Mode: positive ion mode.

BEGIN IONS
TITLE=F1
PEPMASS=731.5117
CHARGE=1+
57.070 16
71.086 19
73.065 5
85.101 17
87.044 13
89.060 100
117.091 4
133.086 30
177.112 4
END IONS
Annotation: The ion is C36H75O14+. Class: Organooxygen compounds. Elutes at 7.2 min.
Peak assignments: m/z 57.070 C4H9+; m/z 71.086 C5H11+; m/z 73.065 C4H9O+; m/z 85.101 C6H13+; m/z 87.044 C4H7O2+; m/z 89.060 C4H9O2+; m/z 117.091 C6H13O2+; m/z 133.086 C6H13O3+

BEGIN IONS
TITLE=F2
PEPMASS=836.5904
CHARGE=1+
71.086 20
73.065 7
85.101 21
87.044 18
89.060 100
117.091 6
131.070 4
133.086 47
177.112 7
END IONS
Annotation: C40H86NO16+; most likely C40H82O16 as [M+NH4]+. No structure assigned. Class: Organooxygen compounds. Elutes at 7.1 min.
Chance of each structure for C40H82O16 [M+NH4]+: CCCCCCCCCCOCCOCCOCCOCCOCCOCCOCCOCCOCCOCCOCCOCCOCCOCCOCCO, p=0.48; not listed, p=0.52
Peak assignments: m/z 71.086 C5H11+; m/z 73.065 C4H9O+; m/z 85.101 C6H13+; m/z 87.044 C4H7O2+; m/z 89.060 C4H9O2+; m/z 117.091 C6H13O2+; m/z 133.086 C6H13O3+; m/z 177.112 C8H17O4+

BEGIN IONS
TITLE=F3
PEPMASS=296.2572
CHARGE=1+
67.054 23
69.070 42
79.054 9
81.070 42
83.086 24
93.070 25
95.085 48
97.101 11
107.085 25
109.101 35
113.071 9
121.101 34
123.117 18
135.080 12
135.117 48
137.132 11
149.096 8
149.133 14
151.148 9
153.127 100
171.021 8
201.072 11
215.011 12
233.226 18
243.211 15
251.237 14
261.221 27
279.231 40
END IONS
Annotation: Tentative composition C18H34NO2+. Elutes at 7.1 min.
Peak assignments: m/z 67.054 C5H7+; m/z 69.070 C5H9+; m/z 79.054 C6H7+; m/z 81.070 C6H9+; m/z 83.086 C6H11+; m/z 93.070 C7H9+; m/z 95.085 C7H11+; m/z 97.101 C7H13+; m/z 107.085 C8H11+; m/z 109.101 C8H13+; m/z 121.101 C9H13+; m/z 123.117 C9H15+; m/z 135.080 C9H11O+; m/z 135.117 C10H15+; m/z 137.132 C10H17+; m/z 149.096 C10H13O+; m/z 149.133 C11H17+; m/z 151.148 C11H19+; m/z 153.127 C10H17O+; m/z 233.226 C17H29+ (CH5NO2 lost); m/z 243.211 C18H27+ (2 H2O + NH3 lost); m/z 251.237 C17H31O+ (CH3NO lost); m/z 261.221 C18H29O+ (H2O + NH3 lost); m/z 279.231 C18H31O2+ (NH3 lost)

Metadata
Species: Ursus arctos
Instrument: Q Exactive
Study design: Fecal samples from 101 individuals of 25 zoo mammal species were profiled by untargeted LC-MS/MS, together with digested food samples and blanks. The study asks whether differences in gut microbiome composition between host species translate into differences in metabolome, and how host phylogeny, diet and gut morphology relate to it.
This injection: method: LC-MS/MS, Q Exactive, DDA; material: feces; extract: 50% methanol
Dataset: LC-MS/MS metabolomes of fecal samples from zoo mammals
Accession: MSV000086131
